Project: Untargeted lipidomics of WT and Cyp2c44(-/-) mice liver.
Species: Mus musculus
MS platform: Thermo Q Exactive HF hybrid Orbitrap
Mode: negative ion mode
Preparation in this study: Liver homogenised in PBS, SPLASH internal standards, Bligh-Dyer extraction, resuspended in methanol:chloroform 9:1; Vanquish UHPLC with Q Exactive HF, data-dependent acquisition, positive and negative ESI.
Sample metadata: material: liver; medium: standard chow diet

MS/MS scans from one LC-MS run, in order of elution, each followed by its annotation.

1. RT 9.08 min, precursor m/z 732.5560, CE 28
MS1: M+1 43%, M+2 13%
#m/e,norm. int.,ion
78.9587,42,O3P-
140.0124,47,C2H7NO4P-
255.2333,447,C16H31O2-
269.2488,999,C17H33O2-
270.2538,53,
283.2646,394,C18H35O2-
297.2808,108,C19H37O2-
732.5583,412,C40H79NO8P- precursor
Result: Level 3: PE 17:0_18:0 | C40H80NO8P | [M-H]-.

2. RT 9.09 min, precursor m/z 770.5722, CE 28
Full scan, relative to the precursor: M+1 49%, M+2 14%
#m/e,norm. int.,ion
78.9588,56,O3P-
140.0122,98,C2H7NO4P-
196.0380,58,C5H11NO5P-
279.2335,947,C18H31O2-
280.2369,84,
281.2495,43,C18H33O2-
283.2648,357,C18H35O2-
307.2653,999,C20H35O2-
308.2693,72,
309.2801,64,C20H37O2-
311.2964,375,C20H39O2-
770.5718,606,C43H81NO8P- precursor
Result: [M-H]- of PE 38:2, C43H82NO8P (rule-based lipid annotation).

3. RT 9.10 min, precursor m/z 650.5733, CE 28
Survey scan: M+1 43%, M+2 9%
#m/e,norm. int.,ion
223.2072,112,C15H27O-
249.2228,63,C17H29O-
319.3014,88,C22H39O-
336.3282,80,C22H42NO-
337.3109,44,C22H41O2-
362.3438,360,C24H44NO-
378.3401,52,
574.5604,43,
604.5683,999,C39H74NO3-
605.5728,148,
Result: Ion formula C40H76NO5-; adduct and structure open. Likely class: Sphingolipids.

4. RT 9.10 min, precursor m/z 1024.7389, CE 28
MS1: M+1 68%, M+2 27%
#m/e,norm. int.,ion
78.9587,82,O3P-
113.8595,30,
152.9962,41,C3H6O5P-
229.1967,23,C17H25-
255.2334,427,C16H31O2-
256.2368,18,
279.2332,19,C18H31O2-
283.2432,113,C21H31-
327.2338,194,C22H31O2-
402.2440,27,C27H32NO2-
458.2656,18,
714.5092,22,
1024.7396,999,C61H103NO9P- precursor
Result: C61H103NO9P-; most likely C61H104NO9P as [M-H]-. No structure assigned. Likely class: Glycerophospholipids.
Structure candidates for C61H104NO9P [M-H]-, most likely first: CCC=CCC=CCC=CCC=CCC=CCC=CCCC(=O)OC(COC(=O)CCCCCCCCCCCCCCC)COP(=O)(O)OCCNC(=O)CCCCCCCC=CCC=CCCCCC: 0.44 | CCC=CCC=CCC=CCC=CCC=CCC=CCCC(=O)OCC(COP(=O)(O)OCCNC(=O)CCCCCCCC=CCC=CCCCCC)OC(=O)CCCCCCCCCCCCCCC: 0.21 | other: 0.35

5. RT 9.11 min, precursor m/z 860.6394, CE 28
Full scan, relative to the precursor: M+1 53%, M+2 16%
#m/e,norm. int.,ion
78.9588,47,O3P-
168.0434,59,C4H11NO4P-
255.2332,137,C16H31O2-
281.2491,318,C18H33O2-
283.2648,372,C18H35O2-
309.2808,999,C20H37O2-
310.2844,65,
311.2966,116,C20H39O2-
337.3122,155,C22H41O2-
800.6192,650,C45H87NO8P-
801.6232,108,
860.6397,134,C47H91NO10P- precursor
Result: PC 38:1, C46H90NO8P, [M+HCOO]-; phosphatidylcholine by its class-specific fragments. Only the total of carbons and double bonds is known.

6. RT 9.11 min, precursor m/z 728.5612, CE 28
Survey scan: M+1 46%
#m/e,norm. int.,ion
78.9588,53,O3P-
140.0122,41,C2H7NO4P-
255.2334,55,C16H31O2-
281.2491,999,C18H33O2-
282.2525,59,
309.2808,774,C20H37O2-
310.2840,53,
728.5613,468,C41H79NO7P- precursor
Result: [M-H]- of PE O-36:2, C41H80NO7P.

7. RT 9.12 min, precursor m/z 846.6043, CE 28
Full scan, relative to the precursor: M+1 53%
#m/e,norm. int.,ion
59.0141,281,C2H3O2-
71.0132,125,C3H3O2-
78.9587,524,O3P-
89.0244,99,C3H5O3-
140.0121,120,C2H7NO4P-
168.0434,417,C4H11NO4P-
279.2338,189,C18H31O2-
280.2370,192,
281.2473,205,
283.2419,177,
327.2336,522,C22H31O2-
339.3275,999,C22H43O2-
340.3301,100,
785.6417,255,
786.6408,610,
787.6283,115,
800.6646,292,
846.6020,932,C49H85NO8P- precursor
Result: [M-H]- of PE 22:0_22:6, C49H86NO8P (rule-based lipid annotation).

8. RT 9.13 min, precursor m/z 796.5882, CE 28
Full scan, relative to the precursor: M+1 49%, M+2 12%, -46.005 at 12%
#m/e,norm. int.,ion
78.9587,245,O3P-
140.0123,101,C2H7NO4P-
168.0432,165,C4H11NO4P-
196.0379,76,C5H11NO5P-
279.2336,81,C18H31O2-
281.2505,64,
283.2648,375,C18H35O2-
300.9678,47,
305.2495,999,C20H33O2-
306.2529,68,
311.2966,429,C20H39O2-
333.2809,754,C22H37O2-
334.2840,53,
335.2973,42,C22H39O2-
337.3125,55,C22H41O2-
796.5871,678,C45H83NO8P- precursor
Result: [M-H]- of PE 40:3, C45H84NO8P (rule-based lipid annotation). Only the total of carbons and double bonds is known.

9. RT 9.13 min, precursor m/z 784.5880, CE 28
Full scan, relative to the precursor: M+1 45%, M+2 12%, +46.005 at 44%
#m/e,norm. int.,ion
78.9587,398,O3P-
140.0122,105,C2H7NO4P-
168.0433,248,C4H11NO4P-
196.0387,71,C5H11NO5P-
279.2335,762,C18H31O2-
280.2375,109,
281.2487,169,C18H33O2-
283.2645,106,C18H35O2-
295.2637,42,C19H35O2-
297.2810,354,C19H37O2-
307.2653,999,C20H35O2-
308.2691,75,
309.2806,68,C20H37O2-
321.2805,240,C21H37O2-
323.2967,248,C21H39O2-
325.3118,340,C21H41O2-
335.2964,70,C22H39O2-
784.5908,727,C44H83NO8P- precursor
Result: Lipid: PE 39:2 (C44H84NO8P, [M-H]-). Sum composition; the individual chains are not resolved.

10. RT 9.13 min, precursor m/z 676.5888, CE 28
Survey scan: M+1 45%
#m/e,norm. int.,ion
223.2070,84,C15H27O-
249.2218,49,C17H29O-
300.9720,52,
345.3172,42,C24H41O-
376.3602,105,C25H46NO-
388.3585,239,C26H46NO-
600.5746,60,C40H74NO2-
630.5837,999,C41H76NO3-
631.5899,154,
Result: Ion formula C42H78NO5-; adduct and structure open.

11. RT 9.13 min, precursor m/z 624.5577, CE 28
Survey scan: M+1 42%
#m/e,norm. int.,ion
223.2072,64,C15H27O-
249.2228,44,C17H29O-
293.2863,58,C20H37O-
310.3116,41,C20H40NO-
322.3126,109,C21H40NO-
336.3281,209,C22H42NO-
352.3220,41,C22H42NO2-
548.5417,58,C36H70NO2-
578.5521,999,C37H72NO3-
579.5566,145,
624.5567,71,C38H74NO5- precursor
Result: Ion formula C38H74NO5-; adduct and structure open. Likely class: Sphingolipids.

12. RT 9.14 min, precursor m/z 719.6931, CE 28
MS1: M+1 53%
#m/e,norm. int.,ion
59.0141,7,C2H3O2-
68.9947,6,
79.9656,26,
79.9714,13,
112.9857,16,
179.9205,9,
179.9364,6,
217.2440,6,
255.2337,12,C16H31O2-
256.2366,6,
283.2631,7,
657.6931,93,C46H89O-
658.6962,16,
701.6829,132,C47H89O3-
702.6898,29,
719.6937,999,C47H91O4- precursor
Result: C47H91O4-; most likely C47H92O4 as [M-H]-. No structure assigned. Likely class: Fatty Acyls.
Structure candidates for C47H92O4 [M-H]-, most likely first: heptatetracontanedioic acid, O=C(O)CCCCCCCCCCCCCCCCCCCCCCCCCCCCCCCCCCCCCCCCCCCCCC(=O)O: 0.14 | 2,2-bis(18-methylnonadecyl)heptanedioic acid, CC(C)CCCCCCCCCCCCCCCCCC(CCCCCCCCCCCCCCCCCC(C)C)(CCCCC(=O)O)C(=O)O: 0.08 | other: 0.78
